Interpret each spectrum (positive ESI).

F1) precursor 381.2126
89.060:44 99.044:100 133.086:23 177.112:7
Tentative composition C17H33O9+. This ion alone may not settle the call. Elutes at 5.0 min.
Fragment ions: 89.060 C4H9O2+ | 99.044 C5H7O2+

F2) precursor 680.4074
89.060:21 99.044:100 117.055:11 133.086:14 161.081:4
Ion C29H62NO16+, likely [M+NH4]+ of C29H58O16; structure open. Class: Carboxylic acids and derivatives. Elutes at 5.0 min.
Fragment ions: 89.060 C4H9O2+ | 99.044 C5H7O2+ | 117.055 C5H9O3+ | 161.081 C7H13O4+
Chance of each structure for C29H58O16 [M+NH4]+: 0.23 O=C(O)CCOCCOCCOCCOCCOCCOCCOCCOCCOCCOCCOCCOCCOCCO | 0.04 O=C(CCOCCOCCOCCOCCOCCOCCOCCO)OCCOCCOCCOCCOCCOCCO (in silico) | 0.04 COC(=O)COCCOCCOCCOCCOCCOCCOCCOCCOCCOCCOCCOCCOCCO | 0.03 O=C(CCOCCOCCOCCOCCOCCOCCOCCOCCOCCOCCOCCOCCO)OCCO (in silico) | 0.66 not listed

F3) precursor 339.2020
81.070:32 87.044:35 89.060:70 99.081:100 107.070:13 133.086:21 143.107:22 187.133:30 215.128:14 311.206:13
Ion C15H31O8+, likely [M+H]+ of C15H30O8; structure open. Elutes at 5.0 min.
Fragment ions: 81.070 C6H9+ | 87.044 C4H7O2+ | 89.060 C4H9O2+ | 99.081 C6H11O+ | 107.070 C4H11O3+ | 143.107 C8H15O2+ (loss of C7H16O6) | 187.133 C10H19O3+ (loss of C5H12O5) | 311.206 C14H31O7+ (loss of CO)

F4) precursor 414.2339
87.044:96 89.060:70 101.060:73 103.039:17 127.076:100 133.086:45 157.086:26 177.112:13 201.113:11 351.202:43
Tentative composition C17H36NO10+. Elutes at 5.2 min.
Fragment ions: 87.044 C4H7O2+ | 89.060 C4H9O2+ | 101.060 C5H9O2+ | 103.039 C4H7O3+ | 127.076 C7H11O2+ | 157.086 C8H13O3+ | 201.113 C10H17O4+ | 351.202 C16H31O8+ (loss of CH5NO2)
Chance of each structure for C17H32O10 [M+NH4]+: 0.13 COC(=O)CCOCCOCCOCCOCCOCCOCCC(=O)O | 0.07 bis[2-[2-(2-hydroxyethoxy)ethoxy]ethyl] pentanedioate, O=C(CCCC(=O)OCCOCCOCCO)OCCOCCOCCO | 0.03 Dextran-70, CCC1OC(COCC2OC(COC)C(O)C(OC)C2O)C(O)C(O)C1O | 0.77 not listed

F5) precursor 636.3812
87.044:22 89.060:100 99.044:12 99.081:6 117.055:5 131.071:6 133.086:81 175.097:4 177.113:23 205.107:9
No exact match. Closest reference: HO-PEG13-OH, OCCOCCOCCOCCOCCOCCOCCOCCOCCOCCOCCOCCOCCO ([M+NH4]+ 608.3852), shifted by +27.9949 (+CO). Ion C27H58NO15+, neutral C27H54O15. The formula is firmer than the structure. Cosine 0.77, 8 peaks. Elutes at 5.2 min.
Fragment ions: 87.044 C4H7O2+ | 89.060 C4H9O2+ | 117.055 C5H9O3+ | 205.107 C9H17O5+

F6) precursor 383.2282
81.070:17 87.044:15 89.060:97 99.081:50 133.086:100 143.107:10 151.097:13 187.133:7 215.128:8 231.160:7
Ion C17H35O9+, likely [M+H]+ of C17H34O9; structure open. Elutes at 5.3 min.
Fragment ions: 81.070 C6H9+ | 87.044 C4H7O2+ | 89.060 C4H9O2+ | 99.081 C6H11O+ | 143.107 C8H15O2+ | 151.097 C6H15O4+ | 187.133 C10H19O3+ (loss of C7H16O6) | 231.160 C12H23O4+ (loss of C5H12O5)

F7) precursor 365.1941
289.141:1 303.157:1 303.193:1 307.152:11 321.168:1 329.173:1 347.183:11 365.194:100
Ion C18H30NaO6+, likely [M+Na]+ of C18H30O6; structure open. Elutes at 5.4 min.
Fragment ions: 289.141 C15H22NaO4+ (loss of C3H8O2) | 303.157 C16H24NaO4+ (loss of C2H6O2) | 303.193 C17H28NaO3+ (loss of CH2O3) | 307.152 C15H24NaO5+ (loss of C3H6O) | 321.168 C16H26NaO5+ (loss of C2H4O) | 347.183 C18H28NaO5+ (loss of H2O) | 365.194 precursor
Chance of each structure for C18H30O6 [M+Na]+: 0.06 2,3-Dinor-TXB2 (LMFA03030003), CCCCCC(O)C=CC1OC(O)CC(O)C1CC=CCC(=O)O | 0.05 2,3-Dinor-6-keto-prostaglandin F1 a, CCCCCC(O)C=CC1C(O)CC(O)C1CC(=O)CCC(=O)O | 0.89 not listed

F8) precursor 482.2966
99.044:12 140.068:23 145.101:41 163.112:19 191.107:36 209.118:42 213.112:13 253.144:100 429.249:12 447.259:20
Ion C22H44NO10+, likely [M+NH4]+ of C22H40O10; structure open. Elutes at 5.4 min.
Fragment ions: 99.044 C5H7O2+ | 145.101 C11H13+ | 163.112 C11H15O+ | 191.107 C12H15O2+ | 209.118 C12H17O3+ | 213.112 C11H17O4+ | 253.144 C14H21O4+ | 429.249 C22H37O8+ (loss of 2 H2O + NH3) | 447.259 C22H39O9+ (loss of H2O + NH3)

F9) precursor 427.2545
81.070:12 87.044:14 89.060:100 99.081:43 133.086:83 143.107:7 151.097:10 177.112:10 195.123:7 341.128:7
Tentative composition C19H39O10+. This ion alone may not settle the call. Elutes at 5.5 min.
Fragment ions: 81.070 C6H9+ | 87.044 C4H7O2+ | 89.060 C4H9O2+ | 99.081 C6H11O+ | 143.107 C8H15O2+ | 151.097 C6H15O4+ | 195.123 C8H19O5+

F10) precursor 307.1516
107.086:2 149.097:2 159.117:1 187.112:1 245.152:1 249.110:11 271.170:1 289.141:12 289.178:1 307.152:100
Ion C15H24NaO5+, likely [M+Na]+ of C15H24O5; structure open. Elutes at 5.6 min.
Fragment ions: 107.086 C8H11+ | 149.097 C10H13O+ (loss of C5H11NaO4) | 159.117 C12H15+ (loss of C3H9NaO5) | 187.112 C13H15O+ (loss of C2H9NaO4) | 245.152 C14H22NaO2+ (loss of CH2O3) | 249.110 C12H18NaO4+ (loss of C3H6O) | 289.141 C15H22NaO4+ (loss of H2O) | 307.152 precursor

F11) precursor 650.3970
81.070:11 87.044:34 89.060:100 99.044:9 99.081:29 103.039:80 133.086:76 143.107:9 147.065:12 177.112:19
Ion C28H60NO15+, likely [M+NH4]+ of C28H56O15; structure open. Elutes at 5.6 min.
Fragment ions: 81.070 C6H9+ | 87.044 C4H7O2+ | 89.060 C4H9O2+ | 99.044 C5H7O2+ | 99.081 C6H11O+ | 103.039 C4H7O3+ | 143.107 C8H15O2+ | 147.065 C6H11O4+

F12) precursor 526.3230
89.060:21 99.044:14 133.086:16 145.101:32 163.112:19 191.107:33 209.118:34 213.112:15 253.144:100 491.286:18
Ion C24H48NO11+, likely [M+NH4]+ of C24H44O11; structure open. Elutes at 5.6 min.
Fragment ions: 89.060 C4H9O2+ | 99.044 C5H7O2+ | 145.101 C11H13+ | 163.112 C11H15O+ | 191.107 C12H15O2+ | 209.118 C12H17O3+ | 213.112 C11H17O4+ | 253.144 C14H21O4+ | 491.286 C24H43O10+ (loss of H2O + NH3)

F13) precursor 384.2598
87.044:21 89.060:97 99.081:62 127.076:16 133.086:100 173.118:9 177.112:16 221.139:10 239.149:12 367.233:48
Ion C17H38NO8+, likely [M+NH4]+ of C17H34O8; structure open. Elutes at 5.6 min.
Fragment ions: 87.044 C4H7O2+ | 89.060 C4H9O2+ | 99.081 C6H11O+ | 127.076 C7H11O2+ | 173.118 C9H17O3+ | 221.139 C10H21O5+ (loss of C7H17NO3) | 239.149 C10H23O6+ (loss of C7H15NO2) | 367.233 C17H35O8+ (loss of NH3)

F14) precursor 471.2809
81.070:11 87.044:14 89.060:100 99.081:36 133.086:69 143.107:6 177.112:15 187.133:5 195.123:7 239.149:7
Ion C21H43O11+, likely [M+H]+ of C21H42O11; structure open. Elutes at 5.7 min.
Fragment ions: 81.070 C6H9+ | 87.044 C4H7O2+ | 89.060 C4H9O2+ | 99.081 C6H11O+ | 143.107 C8H15O2+ | 187.133 C10H19O3+ | 195.123 C8H19O5+ | 239.149 C10H23O6+

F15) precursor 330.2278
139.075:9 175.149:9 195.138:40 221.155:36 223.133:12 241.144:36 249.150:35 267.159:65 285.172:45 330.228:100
Ion C17H32NO5+, likely [M+NH4]+ of C17H28O5; structure open. Elutes at 5.7 min.
Fragment ions: 139.075 C8H11O2+ (loss of C9H21NO3) | 175.149 C13H19+ (loss of C4H13NO5) | 195.138 C12H19O2+ (loss of C5H13NO3) | 221.155 C14H21O2+ (loss of C3H11NO3) | 241.144 C13H21O4+ (loss of C4H11NO) | 267.159 C15H23O4+ (loss of C2H9NO) | 330.228 precursor

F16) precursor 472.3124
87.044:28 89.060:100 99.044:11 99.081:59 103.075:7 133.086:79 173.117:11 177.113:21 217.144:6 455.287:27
Ion C21H46NO10+, likely [M+NH4]+ of C21H42O10; structure open. Class: Organooxygen compounds. Elutes at 6.0 min.
Fragment ions: 87.044 C4H7O2+ | 89.060 C4H9O2+ | 99.044 C5H7O2+ | 99.081 C6H11O+ | 103.075 C5H11O2+ | 173.117 C9H17O3+ | 217.144 C11H21O4+ | 455.287 C21H43O10+ (loss of NH3)

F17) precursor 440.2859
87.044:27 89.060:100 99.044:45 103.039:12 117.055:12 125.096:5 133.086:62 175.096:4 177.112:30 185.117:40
Ion C20H42NO9+, likely [M+NH4]+ of C20H38O9; structure open. Elutes at 6.4 min.
Fragment ions: 87.044 C4H7O2+ | 89.060 C4H9O2+ | 99.044 C5H7O2+ | 103.039 C4H7O3+ | 117.055 C5H9O3+ | 125.096 C8H13O+ | 175.096 C8H15O4+ | 185.117 C10H17O3+

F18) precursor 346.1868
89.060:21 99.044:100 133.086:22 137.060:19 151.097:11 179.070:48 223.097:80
Ion C16H28NO7+, likely [M+NH4]+ of C16H24O7; structure open. Elutes at 6.6 min.
Fragment ions: 89.060 C4H9O2+ | 99.044 C5H7O2+ | 137.060 C8H9O2+ | 151.097 C6H15O4+ (loss of C10H13NO3) | 179.070 C10H11O3+ (loss of C6H17NO4)
Chance of each structure for C16H24O7 [M+NH4]+: 0.13 COc1ccc(OCCC(=O)OCCOCCOCCO)cc1 (in silico) | 0.87 not listed

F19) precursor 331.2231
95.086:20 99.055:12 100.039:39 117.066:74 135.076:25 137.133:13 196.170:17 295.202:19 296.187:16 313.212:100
Unassigned. Elutes at 6.7 min.

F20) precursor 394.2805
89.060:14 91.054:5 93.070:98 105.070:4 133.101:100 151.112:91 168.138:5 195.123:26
Tentative composition C19H40NO7+. This ion alone may not settle the call. Elutes at 6.8 min.
Fragment ions: 89.060 C4H9O2+ | 91.054 C7H7+ | 93.070 C7H9+ | 105.070 C8H9+ | 151.112 C10H15O+ | 168.138 C10H18NO+ | 195.123 C8H19O5+ (loss of C11H21NO2)

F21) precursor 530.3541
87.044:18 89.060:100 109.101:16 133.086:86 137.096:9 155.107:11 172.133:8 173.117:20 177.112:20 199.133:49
Ion C24H52NO11+, likely [M+NH4]+ of C24H48O11; structure open. Class: Organooxygen compounds. Elutes at 6.8 min.
Fragment ions: 87.044 C4H7O2+ | 89.060 C4H9O2+ | 109.101 C8H13+ | 137.096 C9H13O+ | 155.107 C9H15O2+ | 172.133 C9H18NO2+ | 173.117 C9H17O3+ | 199.133 C11H19O3+

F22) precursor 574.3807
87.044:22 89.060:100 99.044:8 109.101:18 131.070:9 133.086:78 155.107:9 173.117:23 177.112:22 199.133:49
Ion C26H56NO12+, likely [M+NH4]+ of C26H52O12; structure open. Elutes at 6.9 min.
Fragment ions: 87.044 C4H7O2+ | 89.060 C4H9O2+ | 99.044 C5H7O2+ | 109.101 C8H13+ | 131.070 C6H11O3+ | 155.107 C9H15O2+ | 173.117 C9H17O3+ | 199.133 C11H19O3+

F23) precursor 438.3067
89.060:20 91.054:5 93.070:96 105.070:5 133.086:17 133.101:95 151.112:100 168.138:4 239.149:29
Tentative composition C21H44NO8+. This ion alone may not settle the call. Elutes at 6.9 min.
Fragment ions: 89.060 C4H9O2+ | 91.054 C7H7+ | 93.070 C7H9+ | 105.070 C8H9+ | 151.112 C10H15O+ | 168.138 C10H18NO+ | 239.149 C10H23O6+ (loss of C11H21NO2)

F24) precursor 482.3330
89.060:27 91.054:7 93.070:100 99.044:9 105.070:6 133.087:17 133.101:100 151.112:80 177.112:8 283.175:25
Best formula C23H44O9 as [M+NH4]+; not identified further. Elutes at 7.0 min.
Fragment ions: 89.060 C4H9O2+ | 91.054 C7H7+ | 93.070 C7H9+ | 99.044 C5H7O2+ | 105.070 C8H9+ | 151.112 C10H15O+ | 283.175 C12H27O7+ (loss of C11H21NO2)

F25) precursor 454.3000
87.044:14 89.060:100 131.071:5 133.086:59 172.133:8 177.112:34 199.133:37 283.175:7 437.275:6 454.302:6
Ion C21H44NO9+, likely [M+NH4]+ of C21H40O9; structure open. Elutes at 7.1 min.
Fragment ions: 87.044 C4H7O2+ | 89.060 C4H9O2+ | 131.071 C6H11O3+ | 172.133 C9H18NO2+ | 199.133 C11H19O3+ | 283.175 C12H27O7+ (loss of C9H17NO2) | 437.275 C21H41O9+ (loss of NH3) | 454.302 precursor

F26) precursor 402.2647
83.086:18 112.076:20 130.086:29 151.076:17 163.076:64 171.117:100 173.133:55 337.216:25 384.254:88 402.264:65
The ion is C24H36NO4+. Elutes at 7.3 min.
Fragment ions: 83.086 C6H11+ | 112.076 C6H10NO+ | 130.086 C6H12NO2+ | 151.076 C9H11O2+ | 163.076 C10H11O2+ | 171.117 C13H15+ | 173.133 C13H17+ | 337.216 C23H29O2+ (loss of CH7NO2) | 384.254 C24H34NO3+ (loss of H2O) | 402.264 precursor
Chance of each structure for C24H35NO4 [M+H]+: 0.22 Aspochalasin D, CC1=CC2C=C(C)C(C)C3C(CC(C)C)N=C(O)C23C(=O)C=CC(O)C(O)CC1 | 0.04 CCC=CC(=O)NC1CC(C)C(CC=C(C)C=CC2CC(C)=CC(=O)O2)OC1C | 0.74 not listed

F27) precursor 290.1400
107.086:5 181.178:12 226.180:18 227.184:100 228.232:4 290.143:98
No annotation. Elutes at 7.3 min.

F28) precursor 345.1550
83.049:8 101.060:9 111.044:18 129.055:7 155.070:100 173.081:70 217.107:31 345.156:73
The ion is C16H25O8+. Elutes at 7.5 min.
Fragment ions: 83.049 C5H7O+ | 101.060 C5H9O2+ | 111.044 C6H7O2+ | 129.055 C6H9O3+ | 155.070 C8H11O3+ (loss of C8H14O5) | 173.081 C8H13O4+ (loss of C8H12O4) | 217.107 C10H17O5+ (loss of C6H8O3) | 345.156 precursor

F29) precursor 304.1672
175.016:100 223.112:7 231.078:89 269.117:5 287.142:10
Ion C14H27NO4P+, likely [M+NH4]+ of C14H23O4P; structure open. Elutes at 7.6 min.
Fragment ions: 175.016 C6H8O4P+ (loss of C8H19N) | 231.078 C10H16O4P+ (loss of C4H11N)
Chance of each structure for C14H23O4P [M+NH4]+: 0.10 dibutyl phenyl phosphate, CCCCOP(=O)(OCCCC)Oc1ccccc1 | 0.09 (2,4-ditert-butylphenyl) dihydrogen phosphate, CC(C)(C)c1ccc(OP(=O)(O)O)c(C(C)(C)C)c1 | 0.05 (3,5-ditert-butylphenyl) dihydrogen phosphate, CC(C)(C)c1cc(OP(=O)(O)O)cc(C(C)(C)C)c1 | 0.76 not listed

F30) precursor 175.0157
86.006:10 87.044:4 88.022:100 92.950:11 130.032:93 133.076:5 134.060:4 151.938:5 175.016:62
Not annotated. Elutes at 7.6 min.

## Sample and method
Source given for the study: environmental samples
MS platform: Q Exactive
Sample: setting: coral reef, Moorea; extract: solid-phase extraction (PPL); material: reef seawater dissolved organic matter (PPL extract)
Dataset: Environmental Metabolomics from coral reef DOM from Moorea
